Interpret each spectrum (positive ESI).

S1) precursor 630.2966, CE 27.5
LARGE (> 50 %): 235.133 [C14H19O3+], 253.144 [C14H21O4+]
MEDIUM (10–50 %): 81.070 [C6H9+], 93.070 [C7H9+], 121.065 [C8H9O+], 147.117 [C11H15+], 193.122 [C12H17O2+], 217.122 [C14H17O2+], 271.154 [C14H23O5+], 289.163
ID: Ion C26H48NO16+, likely [M+NH4]+ of C26H44O16; structure open. Confidence 0.95.
Possible structures for C26H44O16 [M+NH4]+ (probability): 0.16 CC(CC=CCC(C)C(CC(=O)O)OC1OC(CO)C(O)C(O)C1O)C(CC(=O)O)OC1OC(CO)C(O)C(O)C1O; 0.84 not listed

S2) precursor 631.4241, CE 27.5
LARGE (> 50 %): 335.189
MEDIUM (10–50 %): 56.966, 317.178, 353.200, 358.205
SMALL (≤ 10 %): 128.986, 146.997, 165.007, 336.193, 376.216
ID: Unassigned.

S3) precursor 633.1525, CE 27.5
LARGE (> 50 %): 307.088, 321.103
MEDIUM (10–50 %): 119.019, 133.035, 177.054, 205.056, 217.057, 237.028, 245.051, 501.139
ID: Unassigned.

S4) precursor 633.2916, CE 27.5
LARGE (> 50 %): 279.113 [C17H15N2O2+], 339.134 [C19H19N2O4+], 601.265 [C33H37N4O7+ loss of CH4O]
MEDIUM (10–50 %): 176.071 [C10H10NO2+], 297.123 [C17H17N2O3+], 309.123 [C18H17N2O3+], 337.118 [C19H17N2O4+], 371.160 [C20H23N2O5+], 460.187 [C26H26N3O5+], 478.197 [C26H28N3O6+]
ID: Ion C34H41N4O8+, likely [M+H]+ of C34H40N4O8; structure open. Likely class: Tetrapyrroles and derivatives. Confidence 0.95.
Possible structures for C34H40N4O8 [M+H]+ (probability): 0.45 C=CC1=C(C)C(Cc2[nH]c(C3c4[nH]c(CC5NC(=O)C(C)=C5CCO)c(C)c4C(=O)C3C(=O)OC)c(CCC(=O)O)c2C)NC1=O; 0.03 COC(=O)C1C(=O)c2c([nH]c(Cc3[nH]c(C=O)c(C)c3CCO)c2C)C1c1[nH]c(CC2NC(=O)C(C)=C2C)c(C)c1CCC(=O)O (in silico); 0.52 not listed

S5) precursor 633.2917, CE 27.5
LARGE (> 50 %): 279.113 [C17H15N2O2+], 339.134 [C19H19N2O4+], 601.266 [C33H37N4O7+ loss of CH4O]
MEDIUM (10–50 %): 176.071 [C10H10NO2+], 297.123 [C17H17N2O3+], 309.124 [C18H17N2O3+], 337.118 [C19H17N2O4+], 371.160 [C20H23N2O5+], 460.187 [C26H26N3O5+], 478.197 [C26H28N3O6+]
ID: Ion C34H41N4O8+, likely [M+H]+ of C34H40N4O8; structure open. Likely class: Tetrapyrroles and derivatives. Confidence 0.95.
Possible structures for C34H40N4O8 [M+H]+ (probability): 0.45 C=CC1=C(C)C(Cc2[nH]c(C3c4[nH]c(CC5NC(=O)C(C)=C5CCO)c(C)c4C(=O)C3C(=O)OC)c(CCC(=O)O)c2C)NC1=O; 0.03 COC(=O)C1C(=O)c2c([nH]c(Cc3[nH]c(C=O)c(C)c3CCO)c2C)C1c1[nH]c(CC2NC(=O)C(C)=C2C)c(C)c1CCC(=O)O (in silico); 0.52 not listed

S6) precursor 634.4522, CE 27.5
LARGE (> 50 %): 89.060 [C4H9O2+], 133.086 [C6H13O3+]
MEDIUM (10–50 %): 57.071 [C4H9+], 71.086 [C5H11+], 85.102 [C6H13+], 87.045 [C4H7O2+], 121.065 [C8H9O+], 177.112 [C8H17O4+], 247.206 [C17H27O+], 291.232 [C19H31O2+]
ID: [M+NH4]+, C33H60O10, CCCCCCCCCc1ccc(OCCOCCOCCOCCOCCOCCOCCOCCOCCO)cc1, Nonoxynol-9 [level 2]. Belongs to Phenol ethers.

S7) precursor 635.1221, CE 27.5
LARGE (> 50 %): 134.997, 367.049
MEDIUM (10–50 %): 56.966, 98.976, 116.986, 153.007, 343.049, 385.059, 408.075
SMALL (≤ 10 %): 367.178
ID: Unassigned.

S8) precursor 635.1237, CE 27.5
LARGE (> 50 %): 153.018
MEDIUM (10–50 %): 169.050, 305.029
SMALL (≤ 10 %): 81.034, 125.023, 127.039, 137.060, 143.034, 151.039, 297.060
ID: Not annotated.

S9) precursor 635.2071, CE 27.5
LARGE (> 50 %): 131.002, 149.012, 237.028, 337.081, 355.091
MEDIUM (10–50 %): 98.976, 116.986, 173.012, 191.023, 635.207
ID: Unassigned.

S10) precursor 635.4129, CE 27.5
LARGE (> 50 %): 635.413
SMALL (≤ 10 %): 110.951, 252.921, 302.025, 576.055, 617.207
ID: Not annotated.

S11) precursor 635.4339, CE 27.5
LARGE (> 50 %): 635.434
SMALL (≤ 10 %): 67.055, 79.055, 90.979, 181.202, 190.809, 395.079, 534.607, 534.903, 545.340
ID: Unassigned.

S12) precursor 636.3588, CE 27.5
LARGE (> 50 %): 67.055 [C5H7+], 109.101 [C8H13+], 229.143 [C12H21O4+], 439.269 [C24H39O7+]
MEDIUM (10–50 %): 81.034 [C5H5O+], 81.071 [C6H9+], 91.055 [C7H7+], 193.122 [C12H17O2+], 211.133 [C12H19O3+], 285.170 [C15H25O5+]
ID: Ion C30H54NO13+, likely [M+NH4]+ of C30H50O13; structure open. Confidence 0.99.

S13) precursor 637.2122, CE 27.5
LARGE (> 50 %): 257.117 [C16H17O3+]
MEDIUM (10–50 %): 91.055 [C7H7+], 105.070 [C8H9+], 115.054 [C9H7+], 239.107 [C16H15O2+]
SMALL (≤ 10 %): 97.029 [C5H5O2+], 123.044 [C7H7O2+], 161.060 [C10H9O2+], 179.086 [C14H11+], 224.083
ID: Best ion formula, uncertain: C30H37O15+. Confidence 0.57.

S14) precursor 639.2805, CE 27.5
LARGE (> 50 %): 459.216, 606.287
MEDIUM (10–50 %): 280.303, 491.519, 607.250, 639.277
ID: Not annotated.

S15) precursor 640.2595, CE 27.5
LARGE (> 50 %): 137.060 [C8H9O2+]
MEDIUM (10–50 %): 85.029 [C4H5O2+], 97.029 [C5H5O2+], 127.039 [C6H7O3+], 163.075 [C10H11O2+]
SMALL (≤ 10 %): 105.019 [C3H5O4+], 109.028 [C6H5O2+], 131.049 [C9H7O+], 145.050 [C6H9O4+], 181.086 [C10H13O3+]
ID: Ion C30H42NO14+, likely [M+NH4]+ of C30H38O14; structure open. Confidence 0.98.

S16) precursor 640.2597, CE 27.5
LARGE (> 50 %): 137.060 [C8H9O2+]
MEDIUM (10–50 %): 69.034 [C4H5O+], 81.034 [C5H5O+], 85.029 [C4H5O2+], 97.029 [C5H5O2+], 127.039 [C6H7O3+], 163.075 [C10H11O2+], 181.086 [C10H13O3+]
SMALL (≤ 10 %): 109.029 [C6H5O2+], 145.049 [C6H9O4+]
ID: Ion C30H42NO14+, likely [M+NH4]+ of C30H38O14; structure open. Confidence 0.97.

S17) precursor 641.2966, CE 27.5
LARGE (> 50 %): 591.260 [C35H35N4O5+ loss of CH6O2], 623.287 [C36H39N4O6+ loss of H2O]
MEDIUM (10–50 %): 67.055 [C5H7+], 79.055 [C6H7+], 81.071 [C6H9+], 91.055 [C7H7+], 93.070 [C7H9+], 105.070 [C8H9+], 275.201 [C18H27O2+], 549.251
ID: Ion C36H41N4O7+, likely [M+H]+ of C36H40N4O7; structure open. Likely class: Tetrapyrroles and derivatives. Confidence 0.98.

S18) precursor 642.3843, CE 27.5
LARGE (> 50 %): 445.295 [C27H41O5+]
MEDIUM (10–50 %): 67.055 [C5H7+], 79.055 [C6H7+], 81.071 [C6H9+], 91.055 [C7H7+], 93.070 [C7H9+], 95.086 [C7H11+], 105.070 [C8H9+], 131.086 [C10H11+], 463.304 [C27H43O6+]
ID: Ion C33H56NO11+, likely [M+NH4]+ of C33H52O11; structure open. Confidence 0.93.

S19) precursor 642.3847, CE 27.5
LARGE (> 50 %): 445.295 [C27H41O5+]
MEDIUM (10–50 %): 67.055 [C5H7+], 79.055 [C6H7+], 81.071 [C6H9+], 91.055 [C7H7+], 93.070 [C7H9+], 105.070 [C8H9+], 119.086 [C9H11+], 131.086 [C10H11+], 463.306 [C27H43O6+]
ID: Ion C33H56NO11+, likely [M+NH4]+ of C33H52O11; structure open. Confidence 0.93.

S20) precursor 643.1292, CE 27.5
LARGE (> 50 %): 287.055 [C15H11O6+], 467.098 [C24H19O10+]
MEDIUM (10–50 %): 85.029 [C4H5O2+], 407.076 [C22H15O8+], 449.087 [C24H17O9+]
SMALL (≤ 10 %): 121.029 [C7H5O2+], 139.039 [C7H7O3+], 313.071 [C17H13O6+], 319.045 [C15H11O8+], 331.045 [C16H11O8+]
ID: Ion C30H27O16+, likely [M+H]+ of C30H26O16; structure open. Confidence 0.96.

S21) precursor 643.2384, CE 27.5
LARGE (> 50 %): 167.070 [C9H11O3+], 181.049 [C9H9O4+]
MEDIUM (10–50 %): 145.065 [C10H9O+], 173.060 [C11H9O2+], 191.070 [C11H11O3+], 385.128 [C21H21O7+], 417.154 [C22H25O8+], 643.238 [C33H39O13+ precursor]
SMALL (≤ 10 %): 117.070 [C9H9+], 123.044 [C7H7O2+]
ID: Ion C33H39O13+, likely [M+H]+ of C33H38O13; structure open. Likely class: Furanoid lignans. Confidence 0.74.

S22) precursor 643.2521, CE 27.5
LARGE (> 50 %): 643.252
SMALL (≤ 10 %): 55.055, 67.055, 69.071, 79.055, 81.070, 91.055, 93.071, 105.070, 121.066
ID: Not annotated.

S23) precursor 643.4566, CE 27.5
LARGE (> 50 %): 67.055 [C5H7+], 79.055 [C6H7+], 81.071 [C6H9+], 91.055 [C7H7+], 93.070 [C7H9+], 95.086 [C7H11+], 105.070 [C8H9+], 119.086 [C9H11+]
MEDIUM (10–50 %): 133.101 [C10H13+], 259.205 [C18H27O+]
ID: Ion formula C39H63O7+; adduct and structure open. Confidence 0.97.

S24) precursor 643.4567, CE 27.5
LARGE (> 50 %): 67.055 [C5H7+], 79.055 [C6H7+], 81.071 [C6H9+], 91.055 [C7H7+], 93.070 [C7H9+], 95.086 [C7H11+], 105.070 [C8H9+]
MEDIUM (10–50 %): 107.086 [C8H11+], 119.086 [C9H11+], 133.101 [C10H13+]
ID: Ion formula C39H63O7+; adduct and structure open. Confidence 0.97.

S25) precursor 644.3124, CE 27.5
LARGE (> 50 %): 285.170 [C15H25O5+]
MEDIUM (10–50 %): 81.071 [C6H9+], 105.070 [C8H9+], 119.086 [C9H11+], 121.101 [C9H13+], 123.117 [C9H15+], 147.117 [C11H15+], 165.127 [C11H17O+], 267.159 [C15H23O4+]
SMALL (≤ 10 %): 85.029 [C4H5O2+]
ID: Ion C27H50NO16+, likely [M+NH4]+ of C27H46O16; structure open. Confidence 0.98.

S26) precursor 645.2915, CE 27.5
LARGE (> 50 %): 166.086 [C9H12NO2+], 279.113 [C17H15N2O2+], 285.123 [C16H17N2O3+], 297.123 [C17H17N2O3+], 309.123 [C18H17N2O3+], 337.117 [C19H17N2O4+], 448.186 [C25H26N3O5+], 449.194 [C25H27N3O5+•], 490.198 [C27H28N3O6+], 613.266 [C34H37N4O7+ loss of CH4O]
ID: Ion C35H41N4O8+, likely [M+H]+ of C35H40N4O8; structure open. Likely class: Tetrapyrroles and derivatives. Confidence 0.98.
Possible structures for C35H40N4O8 [M+H]+ (probability): 0.43 C=CC1=C(C)C(Cc2[nH]c(C3c4[nH]c(Cc5[nH]c(C=O)c(C)c5CCO)c(C)c4C(=O)C3C(=O)OC)c(CCC(=O)O)c2C)NC1=O; 0.57 not listed

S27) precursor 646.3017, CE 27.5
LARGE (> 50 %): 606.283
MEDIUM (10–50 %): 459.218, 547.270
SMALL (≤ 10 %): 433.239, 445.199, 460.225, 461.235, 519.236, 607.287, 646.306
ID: Unassigned.

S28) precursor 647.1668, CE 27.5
LARGE (> 50 %): 321.103
MEDIUM (10–50 %): 133.035, 219.071, 221.051, 231.071 [C8H12FN4OS+], 245.051, 515.162
SMALL (≤ 10 %): 173.029, 273.081, 339.114
ID: Precursor ion composition C32H26F3N6O4S+; no structure assigned.

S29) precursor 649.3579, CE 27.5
LARGE (> 50 %): 67.055 [C5H7+], 79.055 [C6H7+], 81.071 [C6H9+], 91.055 [C7H7+], 93.070 [C7H9+], 105.070 [C8H9+], 281.175 [C16H25O4+]
MEDIUM (10–50 %): 95.050 [C6H7O+], 95.086 [C7H11+], 147.117 [C11H15+]
ID: Ion formula C35H53O11+; adduct and structure open. Confidence 0.94.

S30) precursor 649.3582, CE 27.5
LARGE (> 50 %): 67.055 [C5H7+], 79.055 [C6H7+], 81.071 [C6H9+], 91.055 [C7H7+], 93.070 [C7H9+], 105.070 [C8H9+], 281.175 [C16H25O4+]
MEDIUM (10–50 %): 81.034 [C5H5O+], 95.050 [C6H7O+], 119.086 [C9H11+]
ID: Ion formula C35H53O11+; adduct and structure open. Confidence 0.94.

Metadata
Species named by the depositors: Indigofera bungeana
Instrument: Q Exactive
Project: Reference metabolome of Indigofera bungeana, several tissues, redundant spectra removed
